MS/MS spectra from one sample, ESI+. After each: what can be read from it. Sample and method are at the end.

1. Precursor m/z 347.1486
strong (>30%): 241.1212 [C16H17O2+] 177.0535 [C10H9O3+] 283.1322 [C18H19O3+] 329.1363 [C19H21O5+] 241.0844 [C15H13O3+] 269.1147 [C17H17O3+] 195.0658 [C10H11O4+] 255.1342 227.0691 [C14H11O3+] 165.0548 [C9H9O3+] 287.0937 199.0728 311.1264 [C19H19O4+] 149.0601 [C9H9O2+]
medium (5-30%): 301.1431 [C18H21O4+] 242.1241 219.0996 [C13H15O3+] 213.0889 215.0717 191.0687 [C11H11O3+] 193.1210 [C12H17O2+] 265.1185 161.0587 [C10H9O2+] 227.1043 187.0732 245.0776 284.1333 123.0425 119.0843 [C9H11+] 299.1957 243.1432 163.0764 201.0544 [C12H9O3+] 173.0591 [C11H9O2+] 191.1046 177.0858
C19H23O6+; most likely C19H22O6 as [M+H]+. No structure assigned. Confidence 0.93. Eluted at 367 s.
Ranked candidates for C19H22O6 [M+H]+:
- CC1(C)Oc2cc(CCC(=O)O)cc(O)c2C2CC(C(=O)O)=CCC21: 18%
- C=C(C)C1CCC(C(=O)O)=CC1c1c(O)cc(CCC(=O)O)cc1O: 13%
- other: 69%

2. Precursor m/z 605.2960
strong (>30%): 480.2124 299.1376 [C17H19N2O3+] 587.2860 [C33H39N4O6+] 481.2153 452.2177 180.1004 [C10H14NO2+] 462.2041 [C31H28NO3+]
medium (5-30%): 303.1676 [C17H23N2O3+] 588.2897 300.1418 453.2213 463.2054 301.1502 [C12H21N4O5+] 482.2217 434.2051 [C25H28N3O4+] 464.2106 271.1431 [C16H19N2O2+] 589.2871 273.1234 [C15H17N2O3+] 359.1577 [C19H23N2O5+] 408.1944 [C28H26NO2+] 483.2190 305.1462
weak (<5%): 585.2598 341.1692 [C16H25N2O6+] 287.1387 [C16H19N2O3+] 389.1686 [C20H25N2O6+] 299.1858 304.1736 271.0356 [C13H7N2O5+] 392.1949 [C23H26N3O3+]
C33H41N4O7+; most likely C33H40N4O7 as [M+H]+. No structure assigned. Class: Tetrapyrroles and derivatives. Confidence 0.94. Eluted at 370 s.

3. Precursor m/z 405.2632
strong (>30%): 351.2307 [C24H31O2+] 305.2248 [C23H29+] 369.2404 [C24H33O3+] 323.2351 [C23H31O+]
medium (5-30%): 352.2336 333.2191 [C24H29O+] 197.1306 [C15H17+] 159.1157 [C12H15+] 211.1472 [C16H19+] 195.1157 [C15H15+] 209.1310 [C16H17+] 243.1365 [C16H19O2+] 223.1465 199.1478 [C15H19+] 306.2290 213.1263 [C15H17O+] 185.1307 [C14H17+] 145.1003 [C11H13+] 370.2449 147.1159 [C11H15+] 269.1531 157.0993 341.2447 [C23H33O2+] 183.1157 [C14H15+] 143.0852 237.1621 169.0994 225.1257 105.0694 311.1999 [C21H27O2+] 171.1153 [C13H15+] 241.1204 291.2062 155.0842 213.1627 229.1590 [C16H21O+]
3a-7,12-diketo-cholanic-acid, C24H36O5, [M+H]+, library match (level 2). SMILES OC1CCC2(C)C(CC(=O)C3C2CC(=O)C2(C)C(C(C)CCC(=O)O)CCC32)C1 Isomers are not excluded. Eluted at 371 s.

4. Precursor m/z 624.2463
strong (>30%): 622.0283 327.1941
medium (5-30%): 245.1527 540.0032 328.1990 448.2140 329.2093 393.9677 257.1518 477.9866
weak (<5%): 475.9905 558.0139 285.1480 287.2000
No confident match or formula. Eluted at 376 s.

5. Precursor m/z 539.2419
strong (>30%): 343.1889
medium (5-30%): 297.1841 344.1929 325.1792 361.2005 [C21H29O5+] 347.2726 365.2816 522.2127 [C26H36NO8S+] 193.1204 217.1211 [C14H17O2+] 283.1324 315.1919 [C15H27N2O5+] 345.1993 298.1870 162.0205 299.1948 [C15H27N2O4+] 326.1768 [C17H28NO3S+] 283.1683 301.1415 245.1522 [C16H21O2+] 393.1722 [C21H29O5S+] 219.1365 [C14H19O2+]
weak (<5%): 122.0263 [C3H8NO2S+] 257.1518 [C17H21O2+] 362.2036 227.1037 295.2406 [C22H31+] 327.1925 316.1982 284.1381 366.2881 523.2184
Ion formula C26H39N2O8S+; adduct and structure open. Confidence 0.91. Eluted at 381 s.

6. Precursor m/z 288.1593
strong (>30%): 203.0697 [C12H11O3+] 137.0592 [C8H9O2+]
medium (5-30%): 171.0435 [C11H7O2+] 143.0489 [C10H7O+] 115.0535 [C9H7+] 160.0513 [C10H8O2+•] 175.0749 [C11H11O2+] 204.0725 188.0454 [C11H8O3+•] 161.0591 [C10H9O2+] 288.1587 [precursor] 152.1062 [C9H14NO+] 144.0556
weak (<5%): 147.0802 [C10H11O+]
Ion formula C17H22NO3+; adduct and structure open. Confidence 1.00. Eluted at 383 s.

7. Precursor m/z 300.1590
strong (>30%): 169.0638 [C12H9O+] 141.0694 [C11H9+]
medium (5-30%): 215.0694 [C13H11O3+] 197.0582 [C13H9O2+] 187.0738 [C12H11O2+] 170.0672 131.0483 [C9H7O+] 243.1480 142.0726 103.0535 [C8H7+] 112.0747 [C6H10NO+] 149.0587 [C9H9O2+] 138.0896 115.0540 [C9H7+] 173.0577 300.1595 [precursor] 147.0446 [C9H7O2+] 164.1062 [C10H14NO+] 198.0607 216.0741 152.1038
weak (<5%): 151.0969
Ion formula C18H22NO3+; adduct and structure open. Confidence 1.00. Eluted at 385 s.

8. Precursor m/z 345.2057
strong (>30%): 217.1221 [C14H17O2+] 327.1957 [C21H27O3+] 193.1215 [C12H17O2+] 259.1692 [C17H23O2+] 231.1383 [C15H19O2+] 257.1535 [C17H21O2+] 245.1512 285.1831 [C19H25O2+]
medium (5-30%): 227.1059 [C15H15O2+] 309.1833 [C21H25O2+] 243.1375 [C16H19O2+] 299.2003 [C20H27O2+] 294.1606 [C20H22O2+•] 283.1697 [C19H23O2+] 209.0950 285.1472 [C18H21O3+] 297.1848 [C20H25O2+] 207.1370 [C13H19O2+] 201.0524 213.0901 [C14H13O2+] 207.0973 189.0875 328.2007 269.1537 [C18H21O2+] 175.0743 [C11H11O2+] 232.1429 165.0900 [C10H13O2+] 233.1526 [C15H21O2+] 163.0746 [C10H11O2+] 199.0741 [C13H11O2+] 345.2030 [precursor] 244.1385 229.1210 [C15H17O2+] 181.0995 [C14H13+] 137.0596 [C8H9O2+] 215.1050 [C14H15O2+]
Ion formula C21H29O4+; adduct and structure open. Confidence 1.00. Eluted at 390 s.

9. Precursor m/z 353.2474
strong (>30%): 143.0845 [C11H11+] 183.1159 [C14H15+] 235.1473 [C18H19+] 185.1315 [C14H17+] 209.1321 [C16H17+] 157.0999 [C12H13+] 145.1010 [C11H13+] 245.1524 [C16H21O2+] 253.1569 [C18H21O+] 297.1845 [C20H25O2+] 227.1417 [C16H19O+] 169.1001 [C13H13+] 271.1674 [C18H23O2+] 225.1630 [C17H21+] 199.1473 [C15H19+] 171.1155 [C13H15+] 317.2249 [C24H29+] 197.1309 [C15H17+] 335.2368 [C24H31O+] 353.2472 [precursor] 170.1083 [C13H14+•] 196.1228 [C15H16+•]
medium (5-30%): 210.1372 285.1842 [C19H25O2+] 283.1664 155.0859 [C12H11+] 249.1641 [C19H21+] 237.1641 [C18H21+] 236.1500 124.0739 131.0836 311.1995 [C21H27O2+] 195.1157 [C15H15+] 95.0853 [C7H11+] 193.1000 [C15H13+] 119.0853 [C9H11+]
Ion formula C24H33O2+; adduct and structure open. Class: Steroids and steroid derivatives. May be an in-source fragment. Confidence 1.00. Eluted at 393 s.

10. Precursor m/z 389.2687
strong (>30%): 353.2465 [C24H33O2+] 335.2364 [C24H31O+] 157.1004 [C12H13+] 227.1413 [C16H19O+] 145.1001 [C11H13+] 245.1523 [C16H21O2+]
medium (5-30%): 199.1473 [C15H19+] 371.2569 [C24H35O3+] 197.1313 [C15H17+] 317.2247 [C24H29+] 159.1164 [C12H15+] 209.1316 [C16H17+] 235.1476 143.0846 [C11H11+] 183.1156 [C14H15+] 133.1002 [C10H13+] 175.1108 [C12H15O+] 253.1569 243.1375 [C16H19O2+] 171.1162 [C13H15+] 311.1995 [C21H27O2+] 354.2505 336.2399 225.1627 [C17H21+] 185.1310 [C14H17+] 271.1675 [C18H23O2+] 211.1464 [C16H19+] 105.0692 [C8H9+] 131.0846 [C10H11+] 119.0846 [C9H11+] 297.1837 173.1317 [C13H17+] 169.0995 [C13H13+] 215.1414 [C15H19O+] 225.1261 229.1567 [C16H21O+]
Ion formula C24H37O4+; adduct and structure open. Class: Steroids and steroid derivatives. Confidence 1.00. Eluted at 394 s.

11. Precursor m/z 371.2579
strong (>30%): 353.2462 [C24H33O2+] 197.1310 [C15H17+] 335.2358 [C24H31O+] 183.1161 [C14H15+] 371.2548 [precursor] 354.2502 209.1330 [C16H17+] 211.1464 [C16H19+]
medium (5-30%): 145.1011 [C11H13+] 159.1155 [C12H15+] 317.2255 [C24H29+] 105.0668 133.1007 [C10H13+] 157.0996 171.1160 [C13H15+] 243.1368 [C16H19O2+] 241.1564 [C17H21O+] 173.1328 [C13H17+] 227.1399 281.1862 213.1626 [C16H21+] 131.0844 [C10H11+] 299.2060 225.1254 [C16H17O+] 199.1441 155.0843 [C12H11+] 177.1240 223.1504 229.1583 [C16H21O+] 158.1063 237.1589 198.1373 311.1989 [C21H27O2+] 135.0782 185.1308 [C14H17+] 143.0834
Ion formula C24H35O3+; adduct and structure open. Class: Steroids and steroid derivatives. May be an in-source fragment. Confidence 1.00. Eluted at 395 s.

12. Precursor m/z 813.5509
strong (>30%): 353.2468 [C24H33O2+] 389.2679 [C24H37O4+] 407.2780 [C24H39O5+] 371.2571 [C24H35O3+]
medium (5-30%): 354.2496 335.2354 [C24H31O+] 390.2705 372.2602 369.2420 [C24H33O3+] 408.2814 243.1371 [C16H19O2+] 387.2529 [C24H35O4+] 307.2403 [C23H31+] 271.1685 [C18H23O2+] 405.2603 [C24H37O5+]
weak (<5%): 245.1521 [C16H21O2+] 336.2396 355.2541
Ion formula C48H77O10+; adduct and structure open. Class: Steroids and steroid derivatives. Confidence 1.00. Eluted at 395 s.

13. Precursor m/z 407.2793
strong (>30%): 243.1375 353.2466 [C24H33O2+] 307.2411 [C23H31+] 213.1632 [C16H21+] 335.2362 [C24H31O+] 197.1314 [C15H17+]
medium (5-30%): 199.1470 [C15H19+] 145.1004 [C11H13+] 354.2499 159.1164 [C12H15+] 147.1162 [C11H15+] 371.2563 [C24H35O3+] 245.1516 [C16H21O2+] 308.2443 171.1160 [C13H15+] 227.1422 225.1627 157.1012 [C12H13+] 211.1474 [C16H19+] 244.1406 185.1310 [C14H17+] 231.1728 [C16H23O+] 209.1299 161.1309 271.1678 183.1160 [C14H15+] 285.1837 369.2408 191.1059 [C12H15O2+] 325.2513 [C23H33O+] 107.0848 [C8H11+] 351.2306 105.0690 [C8H9+] 119.0857 [C9H11+] 131.0853 [C10H11+] 336.2379
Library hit: 3-alpha-7-beta-12-keto; C24H38O5; [M+H]+; CC(CCC(=O)O)C1CCC2C3C(O)CC4CC(O)CCC4(C)C3CC(=O)C12C. Eluted at 396 s.

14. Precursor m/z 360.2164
strong (>30%): 222.1117 [C12H16NO3+] 194.1164 [C11H16NO2+]
medium (5-30%): 300.1585 [C18H22NO3+] 342.2045 [C21H28NO3+] 324.1951 [C21H26NO2+] 205.0849 [C12H13O3+] 244.0950 [C14H14NO3+] 223.1100 296.1993 [C20H26NO+] 224.1264 [C12H18NO3+] 236.0905 [C12H14NO4+] 317.1617 [C18H23NO4+•] 227.0699 325.1838 260.0902 [C14H14NO4+] 236.1262 [C13H18NO3+] 226.0849 343.1898 [C21H27O4+] 287.1270 [C17H19O4+] 195.1197 185.0955 [C13H13O+] 251.1059 177.0895 [C11H13O2+] 213.0892 [C14H13O2+] 239.1050 248.1269 [C14H18NO3+] 283.1337 [C18H19O3+] 318.1672 [C18H24NO4+] 261.1099 [C15H17O4+] 307.1679 [C21H23O2+] 133.1005 [C10H13+] 247.0958 [C14H15O4+] 286.1433 [C17H20NO3+] 301.1530 262.1434 [C15H20NO3+] 282.1484 [C18H20NO2+]
Ion formula C21H30NO4+; adduct and structure open. Confidence 0.90. Eluted at 396 s.

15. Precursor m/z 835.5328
strong (>30%): 429.2609
medium (5-30%): 430.2636 427.2436 [C24H36NaO5+]
weak (<5%): 428.2469
Ion formula C48H76NaO10+; adduct and structure open. Confidence 1.00. Eluted at 397 s.

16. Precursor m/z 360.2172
strong (>30%): 222.1122 [C12H16NO3+] 194.1167 [C11H16NO2+] 205.0847 [C12H13O3+]
medium (5-30%): 223.0975 343.1912 [C21H27O4+] 177.0899 [C11H13O2+] 342.2051 [C21H28NO3+] 300.1591 [C18H22NO3+] 324.1951 [C21H26NO2+] 325.1801 [C21H25O3+] 133.1007 [C10H13+] 247.0965 [C14H15O4+] 213.0906 [C14H13O2+] 287.1275 [C17H19O4+] 239.1052 244.0959 [C14H14NO3+] 283.1328 [C18H19O3+] 317.1623 [C18H23NO4+•] 227.0692 255.1380 [C17H19O2+] 301.1458 226.0867 261.1106 [C15H17O4+] 105.0697 [C8H9+] 224.1259 185.0948 [C13H13O+] 206.0856 175.0743 [C11H11O2+] 260.0916 [C14H14NO4+] 281.1535 [C19H21O2+] 272.1638 [C17H22NO2+] 201.0897 [C13H13O2+] 269.1177 307.1700 [C21H23O2+] 236.0899 [C12H14NO4+] 251.1069
Ion formula C21H30NO4+; adduct and structure open. Confidence 0.90. Eluted at 398 s.

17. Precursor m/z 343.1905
strong (>30%): 269.1164 [C17H17O3+] 254.0927 [C16H14O3+•] 255.1349 143.0855 [C11H11+] 221.0946 171.0780 239.1067 [C16H15O2+] 251.1053 213.0899 [C14H13O2+]
medium (5-30%): 205.0856 [C12H13O3+] 289.1570 [C21H21O+] 269.1488 240.1951 255.0920 311.1989 270.1168 175.0708 259.1355 325.1770 [C21H25O3+] 240.1150 [C16H16O2+•] 188.0783 229.0839 [C14H13O3+] 195.1193 231.1039 117.0681 191.1059 [C12H15O2+] 245.1453 227.1060 [C15H15O2+] 187.0757 [C12H11O2+] 161.0600 [C10H9O2+] 209.0950 [C15H13O+] 283.1343 228.1072 197.1262 223.1695 [C14H23O2+] 233.0917
Ion formula C21H27O4+; adduct and structure open. Confidence 0.98. Eluted at 403 s.

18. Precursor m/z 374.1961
strong (>30%): 222.1118 [C12H16NO3+] 331.1404 [C18H21NO5+•] 332.1474 [C18H22NO5+] 328.1899 [C20H26NO3+] 274.0704 [C14H12NO5+] 286.1424 [C17H20NO3+] 194.1176 [C11H16NO2+]
medium (5-30%): 258.0758 [C14H12NO4+] 314.1393 [C18H20NO4+] 356.1865 [C21H26NO4+] 310.1806 [C20H24NO2+] 264.1598 [C15H22NO3+] 260.1263 [C15H18NO3+] 259.0608 [C14H11O5+] 315.1250 282.1842 [C19H24NO+] 190.0849 [C11H12NO2+] 223.1167 374.1953 [precursor] 272.1280 [C16H18NO3+] 338.1740 [C21H24NO3+] 329.1937 357.1846 210.1108 [C11H16NO3+] 263.1519 [C15H21NO3+•] 254.1187 300.1215 [C17H18NO4+] 333.1526 248.1263 [C14H18NO3+] 246.1497 213.0537 [C13H9O3+] 236.1259 [C13H18NO3+] 191.0686 [C11H11O3+] 300.1966 [C19H26NO2+] 237.0898 139.0734
C21H28NO5+; most likely C21H27NO5 as [M+H]+. No structure assigned. Confidence 0.90. Eluted at 404 s.

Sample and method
The study covers: Homo sapiens, Rattus norvegicus
MS platform: maXis
Preparation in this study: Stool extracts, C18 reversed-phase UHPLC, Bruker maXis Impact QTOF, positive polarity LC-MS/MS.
Material: stool
Method: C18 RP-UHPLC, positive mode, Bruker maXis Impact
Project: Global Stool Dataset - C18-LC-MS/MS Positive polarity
